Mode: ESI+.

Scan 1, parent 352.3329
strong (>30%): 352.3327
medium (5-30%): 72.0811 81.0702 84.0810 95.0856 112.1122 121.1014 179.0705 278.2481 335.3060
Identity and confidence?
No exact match. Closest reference: FA 18:3 amide of spermidine ([M+H]+ 406.3792), shifted by -54.0470 (-C4H6). That gives C21H41N3O ([M+H]+). The scaffold is a hypothesis. Observed at 226 s.
Peak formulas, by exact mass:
72.0811 C4H10N+
81.0702 C6H9+
84.0810 C5H10N+
95.0856 C7H11+
112.1122 C7H14N+
278.2481 C18H32NO+
335.3060 C21H39N2O+
352.3327 C21H42N3O+ (precursor)

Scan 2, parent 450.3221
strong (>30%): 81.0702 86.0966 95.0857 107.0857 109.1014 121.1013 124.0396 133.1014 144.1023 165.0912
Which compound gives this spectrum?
Composition C26H44NO5+; not identified further. Observed at 235 s.
Peak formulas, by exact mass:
81.0702 C6H9+
95.0857 C7H11+
107.0857 C8H11+
109.1014 C8H13+
133.1014 C10H13+
165.0912 C10H13O2+

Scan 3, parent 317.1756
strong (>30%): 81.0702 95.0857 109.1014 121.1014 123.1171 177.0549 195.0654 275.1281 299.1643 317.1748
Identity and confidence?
Composition C19H25O4+; not identified further. Observed at 198 s.
Peak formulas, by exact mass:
81.0702 C6H9+
95.0857 C7H11+
109.1014 C8H13+
123.1171 C9H15+
177.0549 C10H9O3+
195.0654 C10H11O4+
275.1281 C16H19O4+
299.1643 C19H23O3+
317.1748 C19H25O4+ (precursor)

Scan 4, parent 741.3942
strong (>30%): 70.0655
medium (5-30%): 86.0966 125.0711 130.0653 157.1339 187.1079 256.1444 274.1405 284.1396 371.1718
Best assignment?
Composition C36H53N8O9+; not identified further. Likely class: Polypeptides. Observed at 172 s.
Peak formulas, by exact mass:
70.0655 C4H8N+
86.0966 C5H12N+
125.0711 C6H9N2O+
130.0653 C9H8N+
157.1339 C8H17N2O+
187.1079 C8H15N2O3+
256.1444 C15H18N3O+
284.1396 C16H18N3O2+
371.1718 C19H23N4O4+

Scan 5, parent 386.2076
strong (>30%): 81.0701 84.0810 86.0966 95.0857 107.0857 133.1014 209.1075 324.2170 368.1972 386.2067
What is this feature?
Best ion formula, uncertain: C21H28N3O4+. Observed at 176 s.
Peak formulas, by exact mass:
81.0701 C6H9+
84.0810 C5H10N+
86.0966 C5H12N+
95.0857 C7H11+
107.0857 C8H11+
133.1014 C10H13+
209.1075 C14H13N2+
368.1972 C21H26N3O3+
386.2067 C21H28N3O4+ (precursor)

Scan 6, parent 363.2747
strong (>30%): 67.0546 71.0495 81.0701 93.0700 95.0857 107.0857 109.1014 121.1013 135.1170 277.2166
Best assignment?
Ion C19H39O6+, likely [M+H]+ of C19H38O6; structure open. Likely class: Fatty Acyls. Observed at 206 s.
Peak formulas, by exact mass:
67.0546 C5H7+
71.0495 C4H7O+
81.0701 C6H9+
93.0700 C7H9+
95.0857 C7H11+
107.0857 C8H11+
109.1014 C8H13+
135.1170 C10H15+
277.2166 C18H29O2+

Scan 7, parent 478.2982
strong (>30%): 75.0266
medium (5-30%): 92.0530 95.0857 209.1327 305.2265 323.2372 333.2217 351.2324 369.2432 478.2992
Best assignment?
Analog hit: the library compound | CSCCNC1CCC2(C)C(C1)CC(O)C1C2CC(O)C2(C)C(C(C)CCC(=O)O)CCC12 | [M+H]+ | delta -4.0313 | -H4. So [M+H]+ of C27H43NO4S. Treat the relationship as a lead only. Observed at 232 s.
Peak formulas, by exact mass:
75.0266 C3H7S+
92.0530 C3H10NS+
95.0857 C7H11+
209.1327 C16H17+
333.2217 C24H29O+
351.2324 C24H31O2+
478.2992 C27H44NO4S+ (precursor)

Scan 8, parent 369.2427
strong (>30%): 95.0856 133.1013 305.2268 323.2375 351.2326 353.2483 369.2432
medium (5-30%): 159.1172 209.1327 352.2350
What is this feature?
Composition C24H33O3+; not identified further. Likely class: Steroids and steroid derivatives. Observed at 223 s.
Peak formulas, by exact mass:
95.0856 C7H11+
133.1013 C10H13+
159.1172 C12H15+
209.1327 C16H17+
305.2268 C23H29+
323.2375 C23H31O+
351.2326 C24H31O2+
369.2432 C24H33O3+ (precursor)

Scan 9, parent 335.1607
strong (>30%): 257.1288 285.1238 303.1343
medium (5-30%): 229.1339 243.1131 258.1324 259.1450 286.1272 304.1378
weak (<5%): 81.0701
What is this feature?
Ion C17H23N2O5+, likely [M+H]+ of C17H22N2O5; structure open. Observed at 185 s.
Peak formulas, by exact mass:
81.0701 C6H9+
229.1339 C14H17N2O+
243.1131 C14H15N2O2+
257.1288 C15H17N2O2+
259.1450 C15H19N2O2+
285.1238 C16H17N2O3+
303.1343 C16H19N2O4+

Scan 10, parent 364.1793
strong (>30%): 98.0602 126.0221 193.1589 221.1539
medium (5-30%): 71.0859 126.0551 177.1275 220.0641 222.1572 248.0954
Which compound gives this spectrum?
Ion C16H30NO6S+, likely [M+H]+ of C16H29NO6S; structure open. Likely class: Fatty Acyls. Observed at 166 s.
Peak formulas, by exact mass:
71.0859 C5H11+
98.0602 C5H8NO+
126.0221 C2H8NO3S+
126.0551 C6H8NO2+
177.1275 C12H17O+
193.1589 C13H21O+
220.0641 C8H14NO4S+
221.1539 C14H21O2+
248.0954 C10H18NO4S+
Candidates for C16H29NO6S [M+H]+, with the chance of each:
CCCCCC(=O)CCC(=O)CCCCC(=O)NCCS(=O)(=O)O (in silico) (0.15)
CCCCCC(=O)CCCC(=O)CCCC(=O)NCCS(=O)(=O)O (in silico) (0.03)
not listed (0.82)

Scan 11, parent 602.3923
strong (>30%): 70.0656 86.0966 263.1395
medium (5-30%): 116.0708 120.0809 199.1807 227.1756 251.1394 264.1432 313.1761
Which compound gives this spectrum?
Ion C32H52N5O6+, likely [M+H]+ of C32H51N5O6; structure open. Likely class: Polypeptides. Observed at 204 s.
Peak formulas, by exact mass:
70.0656 C4H8N+
86.0966 C5H12N+
116.0708 C5H10NO2+
120.0809 C8H10N+
199.1807 C11H23N2O+
227.1756 C12H23N2O2+
251.1394 C13H19N2O3+
263.1395 C14H19N2O3+
313.1761 C15H25N2O5+

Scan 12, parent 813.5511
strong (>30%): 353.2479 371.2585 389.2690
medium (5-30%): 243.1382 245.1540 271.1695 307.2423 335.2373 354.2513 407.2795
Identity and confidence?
Composition C48H77O10+; not identified further. Likely class: Steroids and steroid derivatives. Observed at 233 s.
Peak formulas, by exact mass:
243.1382 C16H19O2+
245.1540 C16H21O2+
271.1695 C18H23O2+
307.2423 C23H31+
335.2373 C24H31O+
353.2479 C24H33O2+
371.2585 C24H35O3+
389.2690 C24H37O4+
407.2795 C24H39O5+

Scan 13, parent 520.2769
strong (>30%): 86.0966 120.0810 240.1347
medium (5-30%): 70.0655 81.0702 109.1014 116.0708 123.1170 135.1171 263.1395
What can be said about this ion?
Ion C25H38N5O7+, likely [M+H]+ of C25H37N5O7; structure open. Likely class: Carboxylic acids and derivatives. Observed at 183 s.
Peak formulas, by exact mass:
70.0655 C4H8N+
81.0702 C6H9+
86.0966 C5H12N+
109.1014 C8H13+
116.0708 C5H10NO2+
120.0810 C8H10N+
123.1170 C9H15+
135.1171 C10H15+
240.1347 C11H18N3O3+
263.1395 C14H19N2O3+

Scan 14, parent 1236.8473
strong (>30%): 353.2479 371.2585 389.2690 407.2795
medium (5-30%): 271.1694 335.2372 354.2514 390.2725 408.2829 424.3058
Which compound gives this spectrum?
Unassigned. Observed at 233 s.

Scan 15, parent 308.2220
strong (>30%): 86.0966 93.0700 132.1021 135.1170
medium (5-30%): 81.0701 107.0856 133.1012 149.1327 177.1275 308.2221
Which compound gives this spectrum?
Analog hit: JA-L-Ile | CCC=CCC1C(=O)CCC1CC(=O)NC(C(=O)O)C(C)CC | [M+H]+ | delta -15.9949 | -O. Formula C18H29NO3, [M+H]+. Suggests one oxygen fewer (a deoxy form). The scaffold is a hypothesis. Observed at 229 s.
Peak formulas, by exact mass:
81.0701 C6H9+
86.0966 C5H12N+
93.0700 C7H9+
107.0856 C8H11+
132.1021 C6H14NO2+
133.1012 C10H13+
135.1170 C10H15+
149.1327 C11H17+
177.1275 C12H17O+
308.2221 C18H30NO3+ (precursor)

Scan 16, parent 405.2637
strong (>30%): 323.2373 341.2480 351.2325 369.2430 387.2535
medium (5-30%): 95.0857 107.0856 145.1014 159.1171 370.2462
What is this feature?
Level 3: C24H36O5 | [M+H]+ | 3a-7,12-diketo-cholanic-acid or isomer | CC(CCC(=O)O)C1CCC2C3C(=O)CC4CC(O)CCC4(C)C3CC(=O)C12C. (Steroids and steroid derivatives). Observed at 214 s.
Peak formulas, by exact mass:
95.0857 C7H11+
107.0856 C8H11+
145.1014 C11H13+
159.1171 C12H15+
323.2373 C23H31O+
341.2480 C23H33O2+
351.2325 C24H31O2+
369.2430 C24H33O3+
387.2535 C24H35O4+

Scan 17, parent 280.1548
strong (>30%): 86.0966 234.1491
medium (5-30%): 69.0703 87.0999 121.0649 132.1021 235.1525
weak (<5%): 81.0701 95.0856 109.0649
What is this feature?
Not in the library, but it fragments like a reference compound (CCC(C)C(NC(=O)CCc1ccccc1)C(=O)O) offset by +15.9949 = +O. That gives C15H21NO4 ([M+H]+). The link is tentative. Observed at 206 s.
Peak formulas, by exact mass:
69.0703 C5H9+
86.0966 C5H12N+
121.0649 C8H9O+
132.1021 C6H14NO2+
234.1491 C14H20NO2+

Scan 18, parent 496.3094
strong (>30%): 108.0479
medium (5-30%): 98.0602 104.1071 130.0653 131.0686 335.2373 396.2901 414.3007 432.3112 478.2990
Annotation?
Composition C27H46NO5S+; not identified further. Likely class: Steroids and steroid derivatives. Observed at 204 s.
Peak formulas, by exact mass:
98.0602 C5H8NO+
104.1071 C5H14NO+
108.0479 C3H10NOS+
130.0653 C9H8N+
335.2373 C24H31O+
396.2901 C26H38NO2+
414.3007 C26H40NO3+
432.3112 C26H42NO4+
478.2990 C27H44NO4S+

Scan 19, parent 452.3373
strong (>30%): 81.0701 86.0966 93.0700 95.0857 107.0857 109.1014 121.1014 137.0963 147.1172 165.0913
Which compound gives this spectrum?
Composition C26H46NO5+; not identified further. Observed at 234 s.
Peak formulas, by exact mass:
81.0701 C6H9+
93.0700 C7H9+
95.0857 C7H11+
107.0857 C8H11+
109.1014 C8H13+
137.0963 C9H13O+
147.1172 C11H15+
165.0913 C10H13O2+

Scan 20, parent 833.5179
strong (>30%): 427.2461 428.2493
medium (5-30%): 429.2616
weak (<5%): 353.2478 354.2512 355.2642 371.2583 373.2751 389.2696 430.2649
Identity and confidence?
No annotation. Observed at 235 s.

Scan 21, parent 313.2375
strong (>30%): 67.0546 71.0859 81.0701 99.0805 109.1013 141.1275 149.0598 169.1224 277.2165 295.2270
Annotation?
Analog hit: FA 18:2;O | [M+H]+ | delta +15.9949 | +O. Ion C18H33O4+, neutral C18H32O4. The scaffold is a hypothesis. Observed at 242 s.
Peak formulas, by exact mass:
67.0546 C5H7+
71.0859 C5H11+
81.0701 C6H9+
99.0805 C6H11O+
109.1013 C8H13+
169.1224 C10H17O2+
277.2165 C18H29O2+
295.2270 C18H31O3+

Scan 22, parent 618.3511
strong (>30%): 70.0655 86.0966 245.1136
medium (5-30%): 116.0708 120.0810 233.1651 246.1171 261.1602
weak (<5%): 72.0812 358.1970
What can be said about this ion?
Ion C31H48N5O8+, likely [M+H]+ of C31H47N5O8; structure open. Likely class: Polypeptides. Observed at 172 s.
Peak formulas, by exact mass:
70.0655 C4H8N+
72.0812 C4H10N+
86.0966 C5H12N+
116.0708 C5H10NO2+
120.0810 C8H10N+
233.1651 C14H21N2O+
245.1136 C10H17N2O5+
261.1602 C15H21N2O2+
358.1970 C16H28N3O6+

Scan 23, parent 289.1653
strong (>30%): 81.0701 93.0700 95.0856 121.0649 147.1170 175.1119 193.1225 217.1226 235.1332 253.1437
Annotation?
Ion C14H25O6+, likely [M+H]+ of C14H24O6; structure open. Observed at 171 s.
Peak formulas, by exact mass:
81.0701 C6H9+
93.0700 C7H9+
95.0856 C7H11+
121.0649 C8H9O+
147.1170 C11H15+
175.1119 C12H15O+
193.1225 C12H17O2+
217.1226 C14H17O2+
235.1332 C14H19O3+
253.1437 C14H21O4+
Candidates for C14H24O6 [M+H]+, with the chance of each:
3,10-dihydroxy-4,9-dimethyldodec-6-enedioic acid, CC(CC=CCC(C)C(O)CC(=O)O)C(O)CC(=O)O (0.30)
not listed (0.70)

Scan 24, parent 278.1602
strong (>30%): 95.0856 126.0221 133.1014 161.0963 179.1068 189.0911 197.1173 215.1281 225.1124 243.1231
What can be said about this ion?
Composition C12H24NO6+; not identified further. Observed at 166 s.
Peak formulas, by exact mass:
95.0856 C7H11+
133.1014 C10H13+
161.0963 C11H13O+
179.1068 C11H15O2+
189.0911 C12H13O2+
197.1173 C11H17O3+
215.1281 C11H19O4+
225.1124 C12H17O4+
243.1231 C12H19O5+

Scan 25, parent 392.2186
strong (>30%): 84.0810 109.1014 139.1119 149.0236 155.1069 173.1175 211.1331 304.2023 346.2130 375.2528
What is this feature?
Formula C20H29N3O5 ([M+H]+), rings plus double bonds: 8. No structure assigned. Observed at 202 s.
Peak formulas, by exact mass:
84.0810 C5H10N+
109.1014 C8H13+
139.1119 C9H15O+
149.0236 C8H5O3+
155.1069 C9H15O2+
173.1175 C9H17O3+
211.1331 C12H19O3+
304.2023 C17H26N3O2+
346.2130 C19H28N3O3+

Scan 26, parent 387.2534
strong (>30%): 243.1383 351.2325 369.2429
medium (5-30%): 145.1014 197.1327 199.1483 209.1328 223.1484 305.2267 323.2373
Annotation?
Composition C24H35O4+; not identified further. Likely class: Steroids and steroid derivatives. Possibly formed in the source. Observed at 235 s.
Peak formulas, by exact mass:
145.1014 C11H13+
197.1327 C15H17+
199.1483 C15H19+
209.1328 C16H17+
223.1484 C17H19+
243.1383 C16H19O2+
305.2267 C23H29+
323.2373 C23H31O+
351.2325 C24H31O2+
369.2429 C24H33O3+

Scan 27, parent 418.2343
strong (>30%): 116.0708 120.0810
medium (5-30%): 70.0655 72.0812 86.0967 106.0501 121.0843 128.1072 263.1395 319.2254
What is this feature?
Ion C22H32N3O5+, likely [M+H]+ of C22H31N3O5; structure open. Observed at 197 s.
Peak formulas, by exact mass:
70.0655 C4H8N+
72.0812 C4H10N+
86.0967 C5H12N+
106.0501 C3H8NO3+
116.0708 C5H10NO2+
120.0810 C8H10N+
128.1072 C7H14NO+
263.1395 C14H19N2O3+
Candidates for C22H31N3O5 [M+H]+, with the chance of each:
CCC(C)C(NC(C)=O)C(=O)NC(Cc1ccccc1)C(=O)N1CCCC1C(=O)O (in silico) (0.11)
CC(=O)NC(CC(C)C)C(=O)NC(Cc1ccccc1)C(=O)N1CCCC1C(=O)O (in silico) (0.10)
not listed (0.79)

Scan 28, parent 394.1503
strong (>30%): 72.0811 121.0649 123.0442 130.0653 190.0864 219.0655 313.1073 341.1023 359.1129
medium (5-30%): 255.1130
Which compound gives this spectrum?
Composition C19H24NO8+; not identified further. Observed at 171 s.
Peak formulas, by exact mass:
121.0649 C8H9O+
123.0442 C7H7O2+
190.0864 C11H12NO2+
219.0655 C12H11O4+
313.1073 C18H17O5+
341.1023 C19H17O6+
359.1129 C19H19O7+

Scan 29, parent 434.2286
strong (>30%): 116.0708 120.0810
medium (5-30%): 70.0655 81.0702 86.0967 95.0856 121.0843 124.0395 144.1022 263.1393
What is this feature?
Ion C22H32N3O6+, likely [M+H]+ of C22H31N3O6; structure open. Observed at 192 s.
Peak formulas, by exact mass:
70.0655 C4H8N+
81.0702 C6H9+
86.0967 C5H12N+
95.0856 C7H11+
116.0708 C5H10NO2+
120.0810 C8H10N+
124.0395 C6H6NO2+
144.1022 C7H14NO2+
263.1393 C14H19N2O3+

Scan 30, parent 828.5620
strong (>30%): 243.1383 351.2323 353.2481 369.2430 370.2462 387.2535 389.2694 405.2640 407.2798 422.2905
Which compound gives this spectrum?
No annotation. Observed at 234 s.

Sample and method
Source: Mus musculus
Acquired on: Q Exactive
Sample: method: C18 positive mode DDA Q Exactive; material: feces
Dataset: Maternal Infant Mouse Antibiotics
Accession: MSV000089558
